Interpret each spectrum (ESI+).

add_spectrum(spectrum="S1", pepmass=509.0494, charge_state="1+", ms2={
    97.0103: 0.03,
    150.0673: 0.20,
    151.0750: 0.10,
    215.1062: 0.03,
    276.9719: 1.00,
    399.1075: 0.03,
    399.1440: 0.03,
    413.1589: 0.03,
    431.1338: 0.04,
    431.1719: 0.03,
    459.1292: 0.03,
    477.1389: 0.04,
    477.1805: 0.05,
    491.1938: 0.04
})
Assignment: No annotation. Retention time: 5.9 min.

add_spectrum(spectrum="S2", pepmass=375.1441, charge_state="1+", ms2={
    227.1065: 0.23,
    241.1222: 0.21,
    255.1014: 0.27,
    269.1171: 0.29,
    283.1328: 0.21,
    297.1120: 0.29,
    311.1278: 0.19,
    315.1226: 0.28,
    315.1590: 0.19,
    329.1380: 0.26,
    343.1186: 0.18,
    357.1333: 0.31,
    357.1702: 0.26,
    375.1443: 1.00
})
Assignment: The ion is C20H23O7+. Estimated probability 1.00. Retention time: 5.7 min.
Peaks: 227.1065 C15H15O2+; 241.1222 C16H17O2+; 255.1014 C16H15O3+; 269.1171 C17H17O3+; 283.1328 C18H19O3+; 297.1120 C18H17O4+; 311.1278 C19H19O4+; 315.1226 C18H19O5+; 329.1380 C19H21O5+; 357.1333 C20H21O6+; 375.1443 precursor

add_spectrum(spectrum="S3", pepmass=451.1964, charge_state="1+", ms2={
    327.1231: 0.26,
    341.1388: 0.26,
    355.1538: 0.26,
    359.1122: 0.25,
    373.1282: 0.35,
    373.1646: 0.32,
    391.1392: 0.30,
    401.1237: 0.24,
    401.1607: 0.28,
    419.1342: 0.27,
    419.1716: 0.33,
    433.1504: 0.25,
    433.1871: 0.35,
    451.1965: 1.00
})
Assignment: The ion is C23H31O9+. Estimated probability 0.98. Retention time: 6.3 min.
Peaks: 341.1388 C20H21O5+; 355.1538 C21H23O5+; 373.1282 C20H21O7+; 373.1646 C21H25O6+; 391.1392 C20H23O8+; 451.1965 precursor

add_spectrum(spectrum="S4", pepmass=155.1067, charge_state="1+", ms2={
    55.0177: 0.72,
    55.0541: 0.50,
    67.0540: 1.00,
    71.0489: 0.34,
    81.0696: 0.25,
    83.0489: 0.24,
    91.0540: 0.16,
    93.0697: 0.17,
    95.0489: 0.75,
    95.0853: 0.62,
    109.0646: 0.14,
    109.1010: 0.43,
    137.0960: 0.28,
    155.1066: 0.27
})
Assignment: The ion is C9H15O2+. Estimated probability 1.00. Retention time: 6.5 min.
Peaks: 55.0177 C3H3O+; 55.0541 C4H7+; 67.0540 C5H7+; 71.0489 C4H7O+; 81.0696 C6H9+; 83.0489 C5H7O+; 91.0540 C7H7+; 93.0697 C7H9+; 95.0489 C6H7O+; 95.0853 C7H11+; 109.0646 C7H9O+; 109.1010 C8H13+; 137.0960 C9H13O+; 155.1066 precursor

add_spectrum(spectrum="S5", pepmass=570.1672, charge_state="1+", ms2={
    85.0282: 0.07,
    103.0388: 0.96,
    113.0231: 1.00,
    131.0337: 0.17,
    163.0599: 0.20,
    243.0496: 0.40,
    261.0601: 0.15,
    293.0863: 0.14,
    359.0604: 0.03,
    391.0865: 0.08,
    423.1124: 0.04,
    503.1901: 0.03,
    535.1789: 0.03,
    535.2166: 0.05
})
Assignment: C21H32NO17+; most likely C21H28O17 as [M+NH4]+. No structure assigned. Class: Carboxylic acids and derivatives. Estimated probability 0.91. Retention time: 6.7 min.
Peaks: 85.0282 C4H5O2+; 103.0388 C4H7O3+; 113.0231 C5H5O3+; 131.0337 C5H7O4+; 163.0599 C6H11O5+; 243.0496 C10H11O7+; 261.0601 C10H13O8+; 293.0863 C11H17O9+; 391.0865 C15H19O12+; 423.1124 C16H23O13+

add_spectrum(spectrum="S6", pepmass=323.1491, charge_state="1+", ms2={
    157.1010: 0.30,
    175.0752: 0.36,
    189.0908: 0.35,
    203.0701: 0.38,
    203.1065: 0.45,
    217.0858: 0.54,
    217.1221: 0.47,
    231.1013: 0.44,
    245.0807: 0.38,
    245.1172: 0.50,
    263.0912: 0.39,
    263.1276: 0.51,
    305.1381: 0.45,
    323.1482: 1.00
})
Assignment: C17H23O6+; most likely C17H22O6 as [M+H]+. No structure assigned. Estimated probability 0.84. Retention time: 5.9 min.
Peaks: 157.1010 C12H13+; 175.0752 C11H11O2+; 189.0908 C12H13O2+; 203.0701 C12H11O3+; 203.1065 C13H15O2+; 217.0858 C13H13O3+; 217.1221 C14H17O2+; 231.1013 C14H15O3+; 245.0807 C14H13O4+; 245.1172 C15H17O3+; 263.0912 C14H15O5+; 263.1276 C15H19O4+; 305.1381 C17H21O5+; 323.1482 precursor

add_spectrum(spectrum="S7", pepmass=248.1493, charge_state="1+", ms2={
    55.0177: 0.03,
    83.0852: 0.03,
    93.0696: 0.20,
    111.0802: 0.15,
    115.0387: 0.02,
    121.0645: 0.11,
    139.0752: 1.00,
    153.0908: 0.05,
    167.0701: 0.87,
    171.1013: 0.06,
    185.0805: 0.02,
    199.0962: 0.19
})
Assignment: C11H22NO5+; most likely C11H18O5 as [M+NH4]+. No structure assigned. Class: Keto acids and derivatives. Estimated probability 0.99. Retention time: 6.2 min.
Peaks: 93.0696 C7H9+; 111.0802 C7H11O+; 121.0645 C8H9O+; 139.0752 C8H11O2+; 153.0908 C9H13O2+; 167.0701 C9H11O3+; 171.1013 C9H15O3+; 199.0962 C10H15O4+

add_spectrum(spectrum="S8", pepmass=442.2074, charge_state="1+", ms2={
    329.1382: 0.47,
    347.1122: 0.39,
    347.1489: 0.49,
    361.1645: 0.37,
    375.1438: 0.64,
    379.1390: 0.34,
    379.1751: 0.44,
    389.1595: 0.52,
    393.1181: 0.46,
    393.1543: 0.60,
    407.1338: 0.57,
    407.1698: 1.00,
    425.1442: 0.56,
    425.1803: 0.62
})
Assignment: C21H32NO9+; most likely C21H28O9 as [M+NH4]+. No structure assigned. Estimated probability 0.97. Retention time: 6.2 min.
Peaks: 329.1382 C19H21O5+; 347.1122 C18H19O7+; 347.1489 C19H23O6+; 361.1645 C20H25O6+; 375.1438 C20H23O7+; 379.1390 C19H23O8+; 379.1751 C20H27O7+; 389.1595 C21H25O7+; 393.1543 C20H25O8+; 407.1698 C21H27O8+; 425.1803 C21H29O9+

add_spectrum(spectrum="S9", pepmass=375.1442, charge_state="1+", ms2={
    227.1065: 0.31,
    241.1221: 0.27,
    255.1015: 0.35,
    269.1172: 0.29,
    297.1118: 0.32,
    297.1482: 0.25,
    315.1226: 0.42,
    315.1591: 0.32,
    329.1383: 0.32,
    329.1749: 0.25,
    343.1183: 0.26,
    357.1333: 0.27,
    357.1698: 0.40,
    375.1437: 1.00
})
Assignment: The ion is C20H23O7+. Estimated probability 1.00. Retention time: 6.4 min.
Peaks: 227.1065 C15H15O2+; 241.1221 C16H17O2+; 255.1015 C16H15O3+; 269.1172 C17H17O3+; 297.1118 C18H17O4+; 297.1482 C19H21O3+; 315.1226 C18H19O5+; 329.1383 C19H21O5+; 357.1333 C20H21O6+; 375.1437 precursor

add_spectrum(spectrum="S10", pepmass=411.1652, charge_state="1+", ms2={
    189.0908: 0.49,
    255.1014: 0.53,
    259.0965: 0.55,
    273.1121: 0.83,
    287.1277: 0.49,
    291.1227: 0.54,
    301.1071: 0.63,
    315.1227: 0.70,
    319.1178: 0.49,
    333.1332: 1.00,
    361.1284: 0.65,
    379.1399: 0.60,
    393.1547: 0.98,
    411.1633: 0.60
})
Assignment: C20H27O9+; most likely C20H26O9 as [M+H]+. No structure assigned. Estimated probability 0.89. Retention time: 6.0 min.
Peaks: 189.0908 C12H13O2+; 259.0965 C15H15O4+; 273.1121 C16H17O4+; 287.1277 C17H19O4+; 291.1227 C16H19O5+; 301.1071 C17H17O5+; 315.1227 C18H19O5+; 319.1178 C17H19O6+; 333.1332 C18H21O6+; 361.1284 C19H21O7+; 393.1547 C20H25O8+; 411.1633 precursor
Structure candidates for C20H26O9 [M+H]+, most likely first: COC(=O)C(C)C1OC(=O)C=C2C1C(O)C1OC(=O)C3(C)CC(O)C(O)C2(C)C13 (in silico): 0.07; COC(=O)C(C)C1OC(=O)CC2C1C(O)C1OC(=O)C3(C)C(O)C4OC4C2(C)C13 (in silico): 0.03; other: 0.90

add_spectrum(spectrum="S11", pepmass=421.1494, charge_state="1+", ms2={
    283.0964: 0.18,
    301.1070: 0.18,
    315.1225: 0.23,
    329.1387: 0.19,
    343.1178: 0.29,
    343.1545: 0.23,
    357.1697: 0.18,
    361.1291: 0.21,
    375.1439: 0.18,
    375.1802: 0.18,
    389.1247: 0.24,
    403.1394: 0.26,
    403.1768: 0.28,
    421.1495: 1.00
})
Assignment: The ion is C21H25O9+. Estimated probability 1.00. Retention time: 5.8 min.
Peaks: 283.0964 C17H15O4+; 301.1070 C17H17O5+; 315.1225 C18H19O5+; 329.1387 C19H21O5+; 343.1178 C19H19O6+; 375.1439 C20H23O7+; 421.1495 precursor

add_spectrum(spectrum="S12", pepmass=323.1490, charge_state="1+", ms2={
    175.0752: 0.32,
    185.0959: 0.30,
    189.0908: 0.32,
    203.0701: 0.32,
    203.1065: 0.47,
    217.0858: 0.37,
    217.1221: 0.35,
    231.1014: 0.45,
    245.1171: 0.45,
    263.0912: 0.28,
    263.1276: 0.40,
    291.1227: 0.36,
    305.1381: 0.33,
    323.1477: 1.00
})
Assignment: C17H23O6+; most likely C17H22O6 as [M+H]+. No structure assigned. Estimated probability 0.87. Retention time: 6.7 min.
Peaks: 175.0752 C11H11O2+; 185.0959 C13H13O+; 189.0908 C12H13O2+; 203.0701 C12H11O3+; 203.1065 C13H15O2+; 217.0858 C13H13O3+; 217.1221 C14H17O2+; 231.1014 C14H15O3+; 245.1171 C15H17O3+; 263.0912 C14H15O5+; 263.1276 C15H19O4+; 291.1227 C16H19O5+; 305.1381 C17H21O5+; 323.1477 precursor

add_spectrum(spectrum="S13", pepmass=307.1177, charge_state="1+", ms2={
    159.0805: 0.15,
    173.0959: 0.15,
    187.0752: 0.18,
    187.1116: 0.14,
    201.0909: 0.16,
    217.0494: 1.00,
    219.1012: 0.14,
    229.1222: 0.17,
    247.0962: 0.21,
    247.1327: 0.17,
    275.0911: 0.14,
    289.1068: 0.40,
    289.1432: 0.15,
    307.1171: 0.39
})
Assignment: The ion is C16H19O6+. Estimated probability 1.00. Retention time: 6.4 min.
Peaks: 159.0805 C11H11O+; 173.0959 C12H13O+; 187.0752 C12H11O2+; 187.1116 C13H15O+; 201.0909 C13H13O2+; 217.0494 C12H9O4+; 219.1012 C13H15O3+; 229.1222 C15H17O2+; 247.0962 C14H15O4+; 275.0911 C15H15O5+; 289.1068 C16H17O5+; 307.1171 precursor

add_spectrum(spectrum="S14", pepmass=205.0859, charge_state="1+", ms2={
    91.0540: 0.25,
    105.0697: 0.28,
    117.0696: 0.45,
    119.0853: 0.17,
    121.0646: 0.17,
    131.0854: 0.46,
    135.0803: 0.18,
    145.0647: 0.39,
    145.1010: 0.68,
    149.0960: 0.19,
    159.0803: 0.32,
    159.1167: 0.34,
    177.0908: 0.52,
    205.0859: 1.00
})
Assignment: The ion is C12H13O3+. Estimated probability 1.00. Retention time: 6.4 min.
Peaks: 91.0540 C7H7+; 105.0697 C8H9+; 117.0696 C9H9+; 119.0853 C9H11+; 121.0646 C8H9O+; 131.0854 C10H11+; 135.0803 C9H11O+; 145.0647 C10H9O+; 149.0960 C10H13O+; 159.0803 C11H11O+; 177.0908 C11H13O2+; 205.0859 precursor

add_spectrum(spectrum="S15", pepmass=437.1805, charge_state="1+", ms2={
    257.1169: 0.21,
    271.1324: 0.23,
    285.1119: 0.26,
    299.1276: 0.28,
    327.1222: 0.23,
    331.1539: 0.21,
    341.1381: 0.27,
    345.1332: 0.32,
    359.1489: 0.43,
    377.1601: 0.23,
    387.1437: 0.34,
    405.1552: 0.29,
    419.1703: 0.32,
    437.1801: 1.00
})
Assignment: C22H29O9+; most likely C22H28O9 as [M+H]+. No structure assigned. Estimated probability 0.89. Retention time: 6.5 min.
Peaks: 257.1169 C16H17O3+; 271.1324 C17H19O3+; 285.1119 C17H17O4+; 299.1276 C18H19O4+; 327.1222 C19H19O5+; 331.1539 C19H23O5+; 341.1381 C20H21O5+; 345.1332 C19H21O6+; 359.1489 C20H23O6+; 387.1437 C21H23O7+; 419.1703 C22H27O8+; 437.1801 precursor

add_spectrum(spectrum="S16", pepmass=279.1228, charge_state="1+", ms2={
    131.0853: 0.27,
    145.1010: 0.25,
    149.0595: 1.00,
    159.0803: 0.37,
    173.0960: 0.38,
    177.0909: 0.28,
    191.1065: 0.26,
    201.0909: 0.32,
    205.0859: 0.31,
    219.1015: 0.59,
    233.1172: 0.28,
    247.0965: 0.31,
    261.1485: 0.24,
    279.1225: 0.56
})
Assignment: The ion is C15H19O5+. Estimated probability 1.00. Retention time: 6.2 min.
Peaks: 131.0853 C10H11+; 145.1010 C11H13+; 149.0595 C9H9O2+; 159.0803 C11H11O+; 173.0960 C12H13O+; 177.0909 C11H13O2+; 191.1065 C12H15O2+; 201.0909 C13H13O2+; 205.0859 C12H13O3+; 219.1015 C13H15O3+; 233.1172 C14H17O3+; 247.0965 C14H15O4+; 279.1225 precursor

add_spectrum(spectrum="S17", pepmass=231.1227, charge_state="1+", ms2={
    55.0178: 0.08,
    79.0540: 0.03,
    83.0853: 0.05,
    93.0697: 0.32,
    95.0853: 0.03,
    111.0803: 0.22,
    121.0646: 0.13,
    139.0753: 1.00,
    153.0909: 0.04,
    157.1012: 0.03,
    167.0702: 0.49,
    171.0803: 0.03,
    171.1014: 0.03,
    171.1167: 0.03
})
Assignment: C11H19O5+; most likely C11H18O5 as [M+H]+. No structure assigned. Estimated probability 0.98. Retention time: 6.2 min.
Peaks: 55.0178 C3H3O+; 83.0853 C6H11+; 93.0697 C7H9+; 111.0803 C7H11O+; 121.0646 C8H9O+; 139.0753 C8H11O2+; 167.0702 C9H11O3+
Structure candidates for C11H18O5 [M+H]+, most likely first: dimethyl 4-oxononanedioate, COC(=O)CCCCC(=O)CCC(=O)OC: 0.18; other: 0.82

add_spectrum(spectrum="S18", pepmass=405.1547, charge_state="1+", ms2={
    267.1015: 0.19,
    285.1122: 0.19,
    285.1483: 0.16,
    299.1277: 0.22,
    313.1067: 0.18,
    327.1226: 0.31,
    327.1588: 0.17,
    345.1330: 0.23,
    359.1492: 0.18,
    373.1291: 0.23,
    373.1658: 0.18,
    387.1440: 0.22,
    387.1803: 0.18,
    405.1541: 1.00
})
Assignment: The ion is C21H25O8+. Estimated probability 0.99. Retention time: 6.5 min.
Peaks: 267.1015 C17H15O3+; 285.1122 C17H17O4+; 285.1483 C18H21O3+; 299.1277 C18H19O4+; 313.1067 C18H17O5+; 327.1226 C19H19O5+; 327.1588 C20H23O4+; 345.1330 C19H21O6+; 359.1492 C20H23O6+; 387.1440 C21H23O7+; 405.1541 precursor

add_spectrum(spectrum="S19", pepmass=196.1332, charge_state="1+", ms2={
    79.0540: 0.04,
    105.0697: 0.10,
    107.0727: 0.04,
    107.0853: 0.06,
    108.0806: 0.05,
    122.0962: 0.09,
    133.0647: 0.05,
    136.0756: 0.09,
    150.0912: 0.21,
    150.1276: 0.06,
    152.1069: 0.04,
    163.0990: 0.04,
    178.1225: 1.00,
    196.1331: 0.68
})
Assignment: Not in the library, but it fragments like 5-acetyl-2,6-dimethyl-2,3-dihydro-1H-pyridin-4-one (CC(=O)C1=C(C)NC(C)CC1=O) offset by +28.0313 = +C2H4. Ion C11H18NO2+, neutral C11H17NO2. The scaffold is a hypothesis. Retention time: 5.8 min.
Peaks: 79.0540 C6H7+; 105.0697 C8H9+; 107.0853 C8H11+; 108.0806 C7H10N+; 122.0962 C8H12N+; 133.0647 C9H9O+; 136.0756 C8H10NO+; 150.0912 C9H12NO+; 150.1276 C10H16N+; 178.1225 C11H16NO+; 196.1331 precursor

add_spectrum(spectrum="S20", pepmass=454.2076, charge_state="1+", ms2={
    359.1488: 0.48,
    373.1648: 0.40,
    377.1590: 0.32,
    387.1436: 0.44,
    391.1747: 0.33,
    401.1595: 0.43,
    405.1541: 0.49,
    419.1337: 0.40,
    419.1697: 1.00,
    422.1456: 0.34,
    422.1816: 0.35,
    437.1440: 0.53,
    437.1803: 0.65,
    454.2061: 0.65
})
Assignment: The ion is C22H32NO9+. Estimated probability 0.99. Retention time: 6.1 min.
Peaks: 359.1488 C20H23O6+; 373.1648 C21H25O6+; 377.1590 C20H25O7+; 387.1436 C21H23O7+; 391.1747 C21H27O7+; 401.1595 C22H25O7+; 405.1541 C21H25O8+; 419.1697 C22H27O8+; 437.1803 C22H29O9+; 454.2061 precursor

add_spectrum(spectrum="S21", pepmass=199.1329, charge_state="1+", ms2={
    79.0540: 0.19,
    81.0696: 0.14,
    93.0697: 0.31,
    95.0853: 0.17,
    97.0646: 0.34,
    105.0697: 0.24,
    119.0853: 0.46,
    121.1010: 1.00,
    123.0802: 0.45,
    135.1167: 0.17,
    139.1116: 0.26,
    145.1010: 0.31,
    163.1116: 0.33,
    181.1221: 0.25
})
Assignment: C11H19O3+; most likely C11H18O3 as [M+H]+. No structure assigned. Estimated probability 0.88. Retention time: 5.9 min.
Peaks: 79.0540 C6H7+; 81.0696 C6H9+; 93.0697 C7H9+; 95.0853 C7H11+; 97.0646 C6H9O+; 105.0697 C8H9+; 119.0853 C9H11+; 121.1010 C9H13+; 123.0802 C8H11O+; 135.1167 C10H15+; 139.1116 C9H15O+; 145.1010 C11H13+; 163.1116 C11H15O+; 181.1221 C11H17O2+

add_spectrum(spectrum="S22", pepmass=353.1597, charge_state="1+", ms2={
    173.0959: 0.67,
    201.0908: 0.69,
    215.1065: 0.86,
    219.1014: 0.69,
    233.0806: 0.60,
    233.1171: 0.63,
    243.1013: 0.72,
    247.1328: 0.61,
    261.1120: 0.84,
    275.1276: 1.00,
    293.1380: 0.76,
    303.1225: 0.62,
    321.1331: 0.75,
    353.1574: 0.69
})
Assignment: C18H25O7+; most likely C18H24O7 as [M+H]+. No structure assigned. Estimated probability 0.86. Retention time: 6.7 min.
Peaks: 173.0959 C12H13O+; 201.0908 C13H13O2+; 215.1065 C14H15O2+; 219.1014 C13H15O3+; 233.0806 C13H13O4+; 233.1171 C14H17O3+; 243.1013 C15H15O3+; 247.1328 C15H19O3+; 261.1120 C15H17O4+; 275.1276 C16H19O4+; 293.1380 C16H21O5+; 303.1225 C17H19O5+; 321.1331 C17H21O6+; 353.1574 precursor

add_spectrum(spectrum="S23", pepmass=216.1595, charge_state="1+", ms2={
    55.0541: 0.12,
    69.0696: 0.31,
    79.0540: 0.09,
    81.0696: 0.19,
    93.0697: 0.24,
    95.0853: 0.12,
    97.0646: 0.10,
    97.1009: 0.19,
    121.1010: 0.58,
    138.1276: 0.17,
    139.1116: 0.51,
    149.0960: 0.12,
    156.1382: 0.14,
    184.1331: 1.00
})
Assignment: C11H22NO3+; most likely C11H21NO3 as [M+H]+. No structure assigned. Class: Fatty Acyls. Estimated probability 0.97. Retention time: 6.2 min.
Peaks: 55.0541 C4H7+; 69.0696 C5H9+; 79.0540 C6H7+; 81.0696 C6H9+; 93.0697 C7H9+; 95.0853 C7H11+; 97.0646 C6H9O+; 97.1009 C7H13+; 121.1010 C9H13+; 138.1276 C9H16N+; 139.1116 C9H15O+; 149.0960 C10H13O+; 156.1382 C9H18NO+; 184.1331 C10H18NO2+

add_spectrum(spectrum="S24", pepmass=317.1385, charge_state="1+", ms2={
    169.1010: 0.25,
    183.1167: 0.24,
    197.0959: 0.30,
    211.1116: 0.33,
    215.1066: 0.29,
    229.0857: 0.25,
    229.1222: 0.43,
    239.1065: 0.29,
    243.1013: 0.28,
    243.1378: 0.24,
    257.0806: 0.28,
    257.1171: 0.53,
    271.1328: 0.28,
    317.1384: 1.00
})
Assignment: The ion is C18H21O5+. Estimated probability 1.00. Retention time: 6.3 min.
Peaks: 169.1010 C13H13+; 183.1167 C14H15+; 197.0959 C14H13O+; 211.1116 C15H15O+; 215.1066 C14H15O2+; 229.0857 C14H13O3+; 229.1222 C15H17O2+; 239.1065 C16H15O2+; 243.1013 C15H15O3+; 243.1378 C16H19O2+; 257.0806 C15H13O4+; 257.1171 C16H17O3+; 271.1328 C17H19O3+; 317.1384 precursor

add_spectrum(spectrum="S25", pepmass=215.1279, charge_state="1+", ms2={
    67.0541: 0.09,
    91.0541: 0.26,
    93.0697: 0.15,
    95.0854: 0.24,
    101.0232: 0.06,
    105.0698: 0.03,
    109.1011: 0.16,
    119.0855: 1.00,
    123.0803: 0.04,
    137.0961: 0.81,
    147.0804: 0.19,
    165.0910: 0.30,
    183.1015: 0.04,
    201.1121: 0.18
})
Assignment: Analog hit: 10-Methoxy-10-oxodecanoic acid | COC(=O)CCCCCCCCC(=O)O | [M+H]+ | delta -2.0157 | -H2. Likely C11H18O4, observed as [M+H]+. Likely change: two fewer hydrogens (one more ring or double bond). The formula is firmer than the structure. Retention time: 6.7 min.
Peaks: 67.0541 C5H7+; 91.0541 C7H7+; 93.0697 C7H9+; 95.0854 C7H11+; 105.0698 C8H9+; 109.1011 C8H13+; 119.0855 C9H11+; 137.0961 C9H13O+; 147.0804 C10H11O+; 165.0910 C10H13O2+; 183.1015 C10H15O3+; 201.1121 C10H17O4+

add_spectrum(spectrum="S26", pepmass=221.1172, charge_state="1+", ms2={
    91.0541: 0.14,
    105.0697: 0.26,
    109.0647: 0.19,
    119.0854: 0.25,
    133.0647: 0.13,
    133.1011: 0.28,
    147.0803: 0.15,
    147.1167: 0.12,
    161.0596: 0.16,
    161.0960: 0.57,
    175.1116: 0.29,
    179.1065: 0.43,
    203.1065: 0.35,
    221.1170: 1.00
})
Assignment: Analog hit: artemisinin | CC1CCC2C(C)C(=O)OC3OC4(C)CCC1C32OO4 | [M+H-2H2O]+ | delta -26.0157 | -C2H2. That gives C13H17O3+. The formula is firmer than the structure. Retention time: 6.5 min.
Peaks: 91.0541 C7H7+; 105.0697 C8H9+; 109.0647 C7H9O+; 119.0854 C9H11+; 133.0647 C9H9O+; 133.1011 C10H13+; 147.0803 C10H11O+; 147.1167 C11H15+; 161.0960 C11H13O+; 175.1116 C12H15O+; 179.1065 C11H15O2+; 203.1065 C13H15O2+; 221.1170 precursor

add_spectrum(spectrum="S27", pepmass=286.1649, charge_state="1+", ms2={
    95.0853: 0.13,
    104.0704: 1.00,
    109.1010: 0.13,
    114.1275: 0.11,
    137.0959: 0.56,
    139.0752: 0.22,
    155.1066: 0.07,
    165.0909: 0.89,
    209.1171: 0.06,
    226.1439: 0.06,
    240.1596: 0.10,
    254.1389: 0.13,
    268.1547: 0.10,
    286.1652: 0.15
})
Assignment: The ion is C14H24NO5+. Estimated probability 0.99. Retention time: 5.6 min.
Peaks: 95.0853 C7H11+; 104.0704 C4H10NO2+; 109.1010 C8H13+; 114.1275 C7H16N+; 137.0959 C9H13O+; 139.0752 C8H11O2+; 155.1066 C9H15O2+; 165.0909 C10H13O2+; 209.1171 C12H17O3+; 226.1439 C12H20NO3+; 240.1596 C13H22NO3+; 254.1389 C13H20NO4+; 268.1547 C14H22NO4+; 286.1652 precursor

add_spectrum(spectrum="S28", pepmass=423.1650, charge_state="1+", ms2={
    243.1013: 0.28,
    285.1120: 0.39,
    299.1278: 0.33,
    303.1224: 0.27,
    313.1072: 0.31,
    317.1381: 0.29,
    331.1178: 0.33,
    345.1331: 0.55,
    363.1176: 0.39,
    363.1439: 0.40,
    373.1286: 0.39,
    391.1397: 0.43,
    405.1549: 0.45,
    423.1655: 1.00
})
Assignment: C21H27O9+; most likely C21H26O9 as [M+H]+. No structure assigned. Estimated probability 0.90. Retention time: 6.1 min.
Peaks: 243.1013 C15H15O3+; 285.1120 C17H17O4+; 299.1278 C18H19O4+; 303.1224 C17H19O5+; 313.1072 C18H17O5+; 317.1381 C18H21O5+; 331.1178 C18H19O6+; 345.1331 C19H21O6+; 363.1439 C19H23O7+; 373.1286 C20H21O7+; 405.1549 C21H25O8+; 423.1655 precursor

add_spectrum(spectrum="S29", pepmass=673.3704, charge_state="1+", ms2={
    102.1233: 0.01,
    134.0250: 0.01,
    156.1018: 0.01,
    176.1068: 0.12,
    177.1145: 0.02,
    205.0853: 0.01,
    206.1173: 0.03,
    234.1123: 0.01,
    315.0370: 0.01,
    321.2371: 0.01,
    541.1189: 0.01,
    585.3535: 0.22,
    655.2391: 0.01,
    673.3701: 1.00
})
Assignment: Not annotated. Retention time: 5.9 min.

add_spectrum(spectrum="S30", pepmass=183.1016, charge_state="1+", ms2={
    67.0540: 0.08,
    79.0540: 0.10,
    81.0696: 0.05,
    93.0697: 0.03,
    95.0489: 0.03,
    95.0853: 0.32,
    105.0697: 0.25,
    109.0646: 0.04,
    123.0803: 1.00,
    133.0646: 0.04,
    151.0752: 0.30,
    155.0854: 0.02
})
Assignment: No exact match. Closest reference: 2,6-Dimethoxy-4-methylphenol, COc1cc(C)cc(OC)c1O ([M+H]+ 169.0859), shifted by +14.0157 (+CH2). That gives C10H14O3 ([M+H]+). Reads as one more CH2 (methylated form or homolog). The scaffold is a hypothesis. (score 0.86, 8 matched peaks). Retention time: 5.7 min.
Peaks: 67.0540 C5H7+; 79.0540 C6H7+; 81.0696 C6H9+; 93.0697 C7H9+; 95.0489 C6H7O+; 95.0853 C7H11+; 105.0697 C8H9+; 109.0646 C7H9O+; 123.0803 C8H11O+; 151.0752 C9H11O2+

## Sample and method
Acquired on: Orbitrap Fusion Lumos
This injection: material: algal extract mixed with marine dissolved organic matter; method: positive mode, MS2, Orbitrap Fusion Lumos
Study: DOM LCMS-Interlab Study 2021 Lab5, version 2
